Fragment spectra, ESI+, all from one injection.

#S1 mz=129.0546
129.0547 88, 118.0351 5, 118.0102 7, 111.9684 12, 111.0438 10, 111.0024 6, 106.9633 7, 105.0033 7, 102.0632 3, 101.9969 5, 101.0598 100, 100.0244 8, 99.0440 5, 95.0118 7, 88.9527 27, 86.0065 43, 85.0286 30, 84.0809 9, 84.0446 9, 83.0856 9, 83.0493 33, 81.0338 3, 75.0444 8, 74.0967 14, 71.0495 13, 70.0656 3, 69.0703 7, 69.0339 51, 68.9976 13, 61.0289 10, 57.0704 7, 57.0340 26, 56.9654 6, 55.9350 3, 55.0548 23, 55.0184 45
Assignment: Composition C6H9O3+; not identified further. Observed at 2.0 min.
Assigned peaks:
  m/z 129.0547 C6H9O3+ (precursor)
  m/z 111.0438 C6H7O2+ (loss of H2O)
  m/z 101.0598 C5H9O2+ (loss of CO)
  m/z 99.0440 C5H7O2+ (loss of CH2O)
  m/z 95.0118 C5H3O2+ (loss of CH6O)
  m/z 85.0286 C4H5O2+ (loss of C2H4O)
  m/z 83.0493 C5H7O+ (loss of CH2O2)
  m/z 75.0444 C3H7O2+ (loss of C3H2O)
  m/z 71.0495 C4H7O+ (loss of C2H2O2)
  m/z 69.0339 C4H5O+ (loss of C2H4O2)
  m/z 68.9976 C3HO2+ (loss of C3H8O)
  m/z 61.0289 C2H5O2+ (loss of C4H4O)
  m/z 57.0704 C4H9+ (loss of C2O3)
  m/z 57.0340 C3H5O+ (loss of C3H4O2)
  m/z 55.0548 C4H7+ (loss of C2H2O3)
  m/z 55.0184 C3H3O+ (loss of C3H6O2)

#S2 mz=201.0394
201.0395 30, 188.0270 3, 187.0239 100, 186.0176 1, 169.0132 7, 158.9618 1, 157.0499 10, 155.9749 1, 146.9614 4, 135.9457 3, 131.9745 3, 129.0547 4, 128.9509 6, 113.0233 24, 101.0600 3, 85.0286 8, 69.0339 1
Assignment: Composition C8H9O6+; not identified further. Observed at 2.0 min.
Assigned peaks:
  m/z 201.0395 C8H9O6+ (precursor)
  m/z 187.0239 C7H7O6+ (loss of CH2)
  m/z 169.0132 C7H5O5+ (loss of CH4O)
  m/z 157.0499 C7H9O4+ (loss of CO2)
  m/z 113.0233 C5H5O3+ (loss of C3H4O3)
  m/z 85.0286 C4H5O2+

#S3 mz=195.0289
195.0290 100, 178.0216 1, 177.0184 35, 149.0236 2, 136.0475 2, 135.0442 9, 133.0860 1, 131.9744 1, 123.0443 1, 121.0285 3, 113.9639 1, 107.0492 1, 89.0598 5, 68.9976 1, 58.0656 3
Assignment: Ion C9H7O5+, likely [M+H]+ of C9H6O5; structure open. Observed at 2.0 min.
Chance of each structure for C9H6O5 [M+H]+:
  6-hydroxy-1,4-benzodioxine-2-carboxylic acid, O=C(O)C1=COc2cc(O)ccc2O1 0.10
  6-hydroxy-1,4-benzodioxine-3-carboxylic acid, O=C(O)C1=COc2ccc(O)cc2O1 0.07
  none of these 0.83
Assigned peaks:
  m/z 195.0290 C9H7O5+ (precursor)
  m/z 177.0184 C9H5O4+ (loss of H2O)
  m/z 149.0236 C8H5O3+ (loss of CH2O2)
  m/z 121.0285 C7H5O2+ (loss of C2H2O3)

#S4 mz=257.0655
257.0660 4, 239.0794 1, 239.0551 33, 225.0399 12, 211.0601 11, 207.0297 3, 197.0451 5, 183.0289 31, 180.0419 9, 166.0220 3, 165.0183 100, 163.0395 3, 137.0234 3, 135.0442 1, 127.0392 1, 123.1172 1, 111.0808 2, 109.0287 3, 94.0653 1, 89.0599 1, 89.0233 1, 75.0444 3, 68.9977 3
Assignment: Ion C11H13O7+, likely [M+H]+ of C11H12O7; structure open. Observed at 2.0 min.
Assigned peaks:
  m/z 257.0660 C11H13O7+ (precursor)
  m/z 239.0551 C11H11O6+ (loss of H2O)
  m/z 225.0399 C10H9O6+ (loss of CH4O)
  m/z 211.0601 C10H11O5+ (loss of CH2O2)
  m/z 197.0451 C9H9O5+ (loss of C2H4O2)
  m/z 183.0289 C8H7O5+ (loss of C3H6O2)
  m/z 165.0183 C8H5O4+ (loss of C3H8O3)

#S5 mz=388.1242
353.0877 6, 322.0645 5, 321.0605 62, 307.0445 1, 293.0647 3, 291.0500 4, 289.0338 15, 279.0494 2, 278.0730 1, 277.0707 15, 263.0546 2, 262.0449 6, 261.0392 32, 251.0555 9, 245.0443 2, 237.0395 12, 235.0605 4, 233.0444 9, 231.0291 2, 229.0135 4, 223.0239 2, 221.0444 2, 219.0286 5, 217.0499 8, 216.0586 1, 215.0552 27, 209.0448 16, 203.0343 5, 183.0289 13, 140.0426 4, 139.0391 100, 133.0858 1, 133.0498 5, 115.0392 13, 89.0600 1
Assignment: Ion C16H22NO10+, likely [M+NH4]+ of C16H18O10; structure open. Observed at 2.1 min.
Chance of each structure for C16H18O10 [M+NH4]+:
  COC(=O)C1=C(O)C(C(=O)OC)C2C(C(=O)OC)=C(O)C(C(=O)OC)C12 0.22
  none of these 0.78
Assigned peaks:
  m/z 353.0877 C16H17O9+ (loss of H2O + NH3)
  m/z 321.0605 C15H13O8+ (loss of CH9NO2)
  m/z 291.0500 C14H11O7+ (loss of C2H11NO3)
  m/z 289.0338 C14H9O7+ (loss of C2H13NO3)
  m/z 277.0707 C14H13O6+
  m/z 261.0392 C13H9O6+
  m/z 251.0555 C12H11O6+
  m/z 237.0395 C11H9O6+
  m/z 235.0605 C12H11O5+
  m/z 215.0552 C9H11O6+
  m/z 209.0448 C10H9O5+
  m/z 203.0343 C11H7O4+
  m/z 183.0289 C8H7O5+
  m/z 139.0391 C7H7O3+
  m/z 133.0498 C5H9O4+
  m/z 115.0392 C5H7O3+

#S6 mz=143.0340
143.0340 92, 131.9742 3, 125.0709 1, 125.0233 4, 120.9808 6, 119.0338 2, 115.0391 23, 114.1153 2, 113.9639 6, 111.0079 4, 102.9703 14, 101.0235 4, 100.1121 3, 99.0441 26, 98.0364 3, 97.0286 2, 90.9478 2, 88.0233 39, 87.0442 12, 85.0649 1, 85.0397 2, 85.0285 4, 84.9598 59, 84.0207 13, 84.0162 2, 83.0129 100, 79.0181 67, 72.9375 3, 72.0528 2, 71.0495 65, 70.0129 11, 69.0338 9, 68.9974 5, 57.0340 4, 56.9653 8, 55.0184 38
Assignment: Composition C6H7O4+; not identified further. Observed at 2.0 min.
Assigned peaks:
  m/z 143.0340 C6H7O4+ (precursor)
  m/z 115.0391 C5H7O3+ (loss of CO)
  m/z 111.0079 C5H3O3+ (loss of CH4O)
  m/z 99.0441 C5H7O2+ (loss of CO2)
  m/z 87.0442 C4H7O2+ (loss of C2O2)
  m/z 83.0129 C4H3O2+ (loss of C2H4O2)
  m/z 79.0181 C5H3O+ (loss of CH2O2 + H2O)
  m/z 71.0495 C4H7O+ (loss of C2O3)
  m/z 69.0338 C4H5O+ (loss of C2H2O3)
  m/z 68.9974 C3HO2+ (loss of C3H6O2)
  m/z 55.0184 C3H3O+ (loss of C3H4O3)

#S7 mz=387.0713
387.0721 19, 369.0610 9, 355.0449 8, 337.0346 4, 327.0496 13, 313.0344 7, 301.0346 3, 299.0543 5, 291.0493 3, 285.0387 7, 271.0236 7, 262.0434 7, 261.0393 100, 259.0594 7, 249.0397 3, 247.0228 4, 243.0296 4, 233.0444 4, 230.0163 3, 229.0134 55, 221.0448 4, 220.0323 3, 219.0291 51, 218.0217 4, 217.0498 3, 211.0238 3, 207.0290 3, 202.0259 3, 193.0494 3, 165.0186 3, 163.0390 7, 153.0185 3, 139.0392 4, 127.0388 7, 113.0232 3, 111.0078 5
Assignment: Ion C19H15O9+, likely [M+H]+ of C19H14O9; structure open. Observed at 2.0 min.
Assigned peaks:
  m/z 387.0721 C19H15O9+ (precursor)
  m/z 369.0610 C19H13O8+ (loss of H2O)
  m/z 355.0449 C18H11O8+ (loss of CH4O)
  m/z 327.0496 C17H11O7+ (loss of C2H4O2)
  m/z 313.0344 C16H9O7+ (loss of C3H6O2)
  m/z 299.0543 C16H11O6+ (loss of C3H4O3)
  m/z 285.0387 C15H9O6+
  m/z 261.0393 C13H9O6+
  m/z 259.0594 C14H11O5+
  m/z 221.0448 C11H9O5+
  m/z 219.0291 C11H7O5+
  m/z 163.0390 C9H7O3+
  m/z 139.0392 C7H7O3+
  m/z 127.0388 C6H7O3+
  m/z 111.0078 C5H3O3+

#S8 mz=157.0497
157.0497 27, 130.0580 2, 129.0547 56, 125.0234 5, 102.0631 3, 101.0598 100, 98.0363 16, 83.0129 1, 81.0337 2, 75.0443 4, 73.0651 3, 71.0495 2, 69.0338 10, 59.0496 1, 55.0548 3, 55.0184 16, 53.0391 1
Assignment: Composition C7H9O4+; not identified further. Observed at 2.0 min.
Assigned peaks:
  m/z 157.0497 C7H9O4+ (precursor)
  m/z 129.0547 C6H9O3+ (loss of CO)
  m/z 125.0234 C6H5O3+ (loss of CH4O)
  m/z 101.0598 C5H9O2+ (loss of C2O2)
  m/z 69.0338 C4H5O+ (loss of C3H4O3)
  m/z 55.0184 C3H3O+

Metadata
Source given for the study: environmental samples
MS platform: Q Exactive
Preparation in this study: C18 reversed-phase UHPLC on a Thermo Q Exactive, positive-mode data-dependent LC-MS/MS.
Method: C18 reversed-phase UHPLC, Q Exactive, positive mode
Dataset: EMP 500 Metabolomics
Tags: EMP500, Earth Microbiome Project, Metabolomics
